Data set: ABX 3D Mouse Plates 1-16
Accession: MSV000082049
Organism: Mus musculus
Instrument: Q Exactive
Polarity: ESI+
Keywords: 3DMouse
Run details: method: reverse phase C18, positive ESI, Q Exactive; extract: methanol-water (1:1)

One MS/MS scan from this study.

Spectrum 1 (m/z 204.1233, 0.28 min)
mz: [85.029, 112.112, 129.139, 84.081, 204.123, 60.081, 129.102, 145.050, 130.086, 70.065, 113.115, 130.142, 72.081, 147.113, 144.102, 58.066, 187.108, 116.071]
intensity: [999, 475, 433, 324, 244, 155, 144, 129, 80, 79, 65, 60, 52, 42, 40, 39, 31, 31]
label: ["C4H5O2+", "C7H14N+ (loss of C2H4O4)", null, "C5H10N+", "C9H18NO4+ (precursor)", "C3H10N+", null, "C6H9O4+ (loss of C3H9N)", "C6H12NO2+ (loss of C3H6O2)", "C4H8N+", null, null, "C4H10N+", null, null, null, null, null]
The ion is C9H18NO4+. Confidence 1.00.
Structure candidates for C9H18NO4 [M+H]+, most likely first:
  Acetylcarnitine, CC(=O)OC(CC(=O)O)C[N+](C)(C)C (30%)
  other (70%)
